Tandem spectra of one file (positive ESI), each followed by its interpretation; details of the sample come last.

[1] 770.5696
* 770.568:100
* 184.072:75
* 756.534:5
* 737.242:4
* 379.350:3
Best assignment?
Ion formula C43H81NO8P+; adduct and structure open. Likely class: Glycerophospholipids. (p = 1.00).
Peaks: 184.072 C5H15NO4P+; 770.568 C43H81NO8P+ precursor

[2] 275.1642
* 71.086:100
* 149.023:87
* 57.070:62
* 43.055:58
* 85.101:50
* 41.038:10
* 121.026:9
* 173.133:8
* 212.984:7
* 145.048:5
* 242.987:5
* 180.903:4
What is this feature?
Best ion formula, uncertain: C17H23O3+. Likely class: Benzene and substituted derivatives. (p = 0.88).
Peaks: 41.038 C3H5+; 43.055 C3H7+; 57.070 C4H9+; 71.086 C5H11+; 85.101 C6H13+; 149.023 C8H5O3+; 173.133 C13H17+

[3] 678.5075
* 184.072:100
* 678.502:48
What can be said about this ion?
Lipid: PC 28:0 (C36H72NO8P, [M+H]+).
Peaks: 184.072 C5H15NO4P+; 678.502 C36H73NO8P+ precursor

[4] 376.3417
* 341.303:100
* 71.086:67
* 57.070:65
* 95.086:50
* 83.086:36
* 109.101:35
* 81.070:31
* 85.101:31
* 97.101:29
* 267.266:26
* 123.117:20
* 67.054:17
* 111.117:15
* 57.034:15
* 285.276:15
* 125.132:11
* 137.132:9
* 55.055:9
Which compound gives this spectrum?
C21H42O4, [M+NH4]+: MG 18:0 or an isomer (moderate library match). Branching and the place of the chain on the backbone are not determined. Belongs to monoacylglycerol.
Peaks: 71.086 C5H11+; 81.070 C6H9+; 83.086 C6H11+; 85.101 C6H13+; 95.086 C7H11+; 97.101 C7H13+; 109.101 C8H13+; 111.117 C8H15+; 123.117 C9H15+; 125.132 C9H17+; 137.132 C10H17+; 285.276 C18H37O2+; 341.303 C21H41O3+

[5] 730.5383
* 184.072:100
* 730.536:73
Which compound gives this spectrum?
[M+H]+ of PC 32:2, C40H76NO8P (rule-based lipid annotation).
Peaks: 184.072 C5H15NO4P+; 730.536 C40H77NO8P+ precursor

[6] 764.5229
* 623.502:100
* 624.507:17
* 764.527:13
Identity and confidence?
PE 38:6, C43H74NO8P, [M+H]+; phosphatidylethanolamine by its class-specific fragments.
Peaks: 623.502 C41H67O4+; 764.527 C43H75NO8P+ precursor

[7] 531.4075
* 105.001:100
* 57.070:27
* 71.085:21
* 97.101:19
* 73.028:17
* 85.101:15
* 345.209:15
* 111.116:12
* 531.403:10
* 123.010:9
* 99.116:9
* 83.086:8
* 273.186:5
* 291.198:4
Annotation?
Level 3: C30H58O5S | [M+H]+ | C(CCCCC(O)CCCCC)COC(=O)CCSCCC(=O)OCCCCCCCCCCCC or isomer Branching and double-bond position are not determined by this spectrum. Belongs to Organic acids and derivatives > Carboxylic acids and derivatives.
Peaks: 71.085 C5H11+; 73.028 C3H5O2+; 83.086 C6H11+; 85.101 C6H13+; 97.101 C7H13+; 99.116 C7H15+; 105.001 C3H5O2S+; 111.116 C8H15+; 123.010 C3H7O3S+; 273.186 C18H25O2+; 291.198 C15H31O3S+; 345.209 C18H33O4S+; 531.403 C30H59O5S+ precursor

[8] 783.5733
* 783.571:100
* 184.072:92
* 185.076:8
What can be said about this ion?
No confident match or formula.

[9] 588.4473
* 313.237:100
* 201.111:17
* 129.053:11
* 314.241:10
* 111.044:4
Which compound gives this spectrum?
C32H62NO8+; most likely C32H58O8 as [M+NH4]+. No structure assigned. (p = 0.96).
Peaks: 111.044 C6H7O2+; 129.053 C6H9O3+; 201.111 C10H17O4+; 313.237 C18H33O4+

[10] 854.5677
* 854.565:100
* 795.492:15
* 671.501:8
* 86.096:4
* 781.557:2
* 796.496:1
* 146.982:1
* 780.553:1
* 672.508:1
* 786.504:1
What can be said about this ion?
C48H82NNaO8P+; most likely C48H82NO8P as [M+Na]+. No structure assigned. Likely class: Glycerophospholipids. (p = 0.96).
Peaks: 86.096 C5H12N+; 146.982 C2H5NaO4P+; 795.492 C45H73NaO8P+; 854.565 C48H82NNaO8P+ precursor

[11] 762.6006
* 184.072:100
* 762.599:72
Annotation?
PC 34:0, C42H84NO8P, [M+H]+; phosphatidylcholine by its class-specific fragments.
Peaks: 184.072 C5H15NO4P+; 762.599 C42H85NO8P+ precursor

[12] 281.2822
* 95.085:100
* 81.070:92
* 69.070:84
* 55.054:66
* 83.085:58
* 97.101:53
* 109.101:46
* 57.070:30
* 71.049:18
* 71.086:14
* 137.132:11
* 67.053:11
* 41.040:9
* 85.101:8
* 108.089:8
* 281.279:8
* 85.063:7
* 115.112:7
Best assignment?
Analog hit: FOH 18:2 | [M+H]+ | delta +14.0157 | +CH2. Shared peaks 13, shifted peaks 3. Formula C19H36O, [M+H]+. Likely change: one more CH2 (methylated form or homolog). Treat the relationship as a lead only. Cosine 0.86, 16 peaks.
Peaks: 55.054 C4H7+; 57.070 C4H9+; 67.053 C5H7+; 69.070 C5H9+; 71.049 C4H7O+; 71.086 C5H11+; 81.070 C6H9+; 83.085 C6H11+; 85.101 C6H13+; 95.085 C7H11+; 97.101 C7H13+; 109.101 C8H13+; 115.112 C7H15O+; 137.132 C10H17+

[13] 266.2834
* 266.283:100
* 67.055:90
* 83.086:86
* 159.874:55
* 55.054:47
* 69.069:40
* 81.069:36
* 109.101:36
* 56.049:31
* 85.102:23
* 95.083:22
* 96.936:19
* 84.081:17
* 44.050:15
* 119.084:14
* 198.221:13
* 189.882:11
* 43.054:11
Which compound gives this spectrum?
Ion formula C18H36N+; adduct and structure open. (p = 1.00).
Peaks: 43.054 C3H7+; 55.054 C4H7+; 56.049 C3H6N+; 67.055 C5H7+; 69.069 C5H9+; 81.069 C6H9+; 83.086 C6H11+; 84.081 C5H10N+; 109.101 C8H13+; 198.221 C13H28N+; 266.283 C18H36N+ precursor

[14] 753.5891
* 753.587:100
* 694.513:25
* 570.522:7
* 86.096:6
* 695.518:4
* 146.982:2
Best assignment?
Lipid SM 36:1;O2 (C41H83N2O6P, [M+Na]+); chains and positions are not fixed. (p = 0.96).
Peaks: 86.096 C5H12N+; 146.982 C2H5NaO4P+; 694.513 C38H74NNaO6P+; 753.587 C41H83N2NaO6P+ precursor

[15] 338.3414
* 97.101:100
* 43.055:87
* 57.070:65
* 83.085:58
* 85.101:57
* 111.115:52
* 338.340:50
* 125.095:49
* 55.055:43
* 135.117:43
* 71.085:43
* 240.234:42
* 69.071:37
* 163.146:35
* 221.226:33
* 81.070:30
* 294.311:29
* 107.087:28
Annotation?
Ion formula C22H44NO+; adduct and structure open. (p = 0.99).
Peaks: 43.055 C3H7+; 55.055 C4H7+; 57.070 C4H9+; 71.085 C5H11+; 81.070 C6H9+; 83.085 C6H11+; 85.101 C6H13+; 97.101 C7H13+; 125.095 C8H13O+; 135.117 C10H15+; 221.226 C16H29+; 338.340 C22H44NO+ precursor

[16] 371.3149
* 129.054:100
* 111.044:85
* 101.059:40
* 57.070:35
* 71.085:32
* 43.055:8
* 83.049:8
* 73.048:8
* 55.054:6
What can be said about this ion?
Di(2-ethylhexyl) adipate, C22H42O4, [M+H]+, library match (level 2). SMILES CCCCC(CC)COC(=O)CCCCC(=O)OCC(CC)CCCC. Belongs to Lipids and lipid-like molecules / Fatty Acyls. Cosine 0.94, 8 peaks.
Peaks: 55.054 C4H7+; 57.070 C4H9+ (piece *CCCC); 71.085 C5H11+; 83.049 C5H7O+; 101.059 C5H9O2+; 111.044 C6H7O2+; 129.054 C6H9O3+

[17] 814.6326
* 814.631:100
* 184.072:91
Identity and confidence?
[M+H]+ of PC 38:2, C46H88NO8P (rule-based lipid annotation).
Peaks: 184.072 C5H15NO4P+; 814.631 C46H89NO8P+ precursor

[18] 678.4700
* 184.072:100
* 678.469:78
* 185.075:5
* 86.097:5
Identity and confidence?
Ion formula C35H69NO9P+; adduct and structure open. Likely class: Glycerophospholipids. (p = 0.98).
Peaks: 86.097 C5H12N+; 184.072 C5H15NO4P+; 678.469 C35H69NO9P+ precursor

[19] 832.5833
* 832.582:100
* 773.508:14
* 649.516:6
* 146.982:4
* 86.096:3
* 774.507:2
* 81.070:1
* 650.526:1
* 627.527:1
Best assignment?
C46H84NNaO8P+; most likely C46H84NO8P as [M+Na]+. No structure assigned. Likely class: Glycerophospholipids. (p = 0.94).
Peaks: 81.070 C6H9+; 86.096 C5H12N+; 146.982 C2H5NaO4P+; 773.508 C43H75NaO8P+; 832.582 C46H84NNaO8P+ precursor

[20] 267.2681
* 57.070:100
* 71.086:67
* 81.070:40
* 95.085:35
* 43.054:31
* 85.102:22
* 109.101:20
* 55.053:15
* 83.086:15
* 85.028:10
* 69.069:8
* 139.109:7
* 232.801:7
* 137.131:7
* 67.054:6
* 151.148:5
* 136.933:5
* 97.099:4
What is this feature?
Ion formula C18H35O+; adduct and structure open. Likely class: Fatty Acyls. (p = 1.00).
Peaks: 43.054 C3H7+; 55.053 C4H7+; 57.070 C4H9+; 67.054 C5H7+; 69.069 C5H9+; 71.086 C5H11+; 81.070 C6H9+; 83.086 C6H11+; 85.102 C6H13+; 95.085 C7H11+; 109.101 C8H13+; 151.148 C11H19+

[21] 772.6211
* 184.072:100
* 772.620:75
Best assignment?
Lipid PC O-36:2 (C44H86NO7P, [M+H]+); chains and positions are not fixed. (p = 0.99).
Peaks: 184.072 C5H15NO4P+; 772.620 C44H87NO7P+ precursor

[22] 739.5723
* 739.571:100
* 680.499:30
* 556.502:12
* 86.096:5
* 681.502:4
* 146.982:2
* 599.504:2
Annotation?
C40H81N2NaO6P+; most likely C40H81N2O6P as [M+Na]+. No structure assigned. Likely class: Sphingolipids. (p = 0.96).
Peaks: 86.096 C5H12N+; 146.982 C2H5NaO4P+; 680.499 C37H72NNaO6P+; 739.571 C40H81N2NaO6P+ precursor

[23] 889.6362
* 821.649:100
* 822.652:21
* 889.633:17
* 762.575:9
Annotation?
Unknown.

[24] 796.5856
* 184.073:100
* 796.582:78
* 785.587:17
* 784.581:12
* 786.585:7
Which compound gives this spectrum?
Ion formula C45H83NO8P+; adduct and structure open. Likely class: Glycerophospholipids. (p = 1.00).
Peaks: 184.073 C5H15NO4P+; 796.582 C45H83NO8P+ precursor

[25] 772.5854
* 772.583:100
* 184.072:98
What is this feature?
Ion formula C43H83NO8P+; adduct and structure open. Likely class: Glycerophospholipids. (p = 0.99).
Peaks: 184.072 C5H15NO4P+; 772.583 C43H83NO8P+ precursor

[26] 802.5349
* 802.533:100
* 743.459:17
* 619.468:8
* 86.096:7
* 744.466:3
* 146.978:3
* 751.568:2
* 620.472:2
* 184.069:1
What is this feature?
Lipid PC 36:5 (C44H78NO8P, [M+Na]+); chains and positions are not fixed. (p = 0.92).
Peaks: 86.096 C5H12N+; 743.459 C41H69NaO8P+; 744.466 C41H70NaO8P+•; 802.533 C44H78NNaO8P+ precursor

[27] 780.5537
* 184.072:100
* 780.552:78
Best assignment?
C44H79NO8P+; most likely C44H78NO8P as [M+H]+. No structure assigned. Likely class: Glycerophospholipids. (p = 0.96).
Peaks: 184.072 C5H15NO4P+; 780.552 C44H79NO8P+ precursor

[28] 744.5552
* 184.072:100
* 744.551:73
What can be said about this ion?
C41H79NO8P+; most likely C41H78NO8P as [M+H]+. No structure assigned. Likely class: Glycerophospholipids. (p = 1.00).
Peaks: 184.072 C5H15NO4P+; 744.551 C41H79NO8P+ precursor

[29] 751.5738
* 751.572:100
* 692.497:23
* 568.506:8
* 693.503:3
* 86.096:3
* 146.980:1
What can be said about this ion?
Lipid SM 36:2;O2 (C41H81N2O6P, [M+Na]+); chains and positions are not fixed. (p = 0.98).
Peaks: 86.096 C5H12N+; 692.497 C38H72NNaO6P+; 751.572 C41H81N2NaO6P+ precursor

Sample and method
Species: Homo sapiens
MS platform: 6545 Q-TOF LC/MS
Study: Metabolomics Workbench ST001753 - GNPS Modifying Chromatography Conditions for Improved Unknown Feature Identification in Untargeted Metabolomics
Tags: GNPS
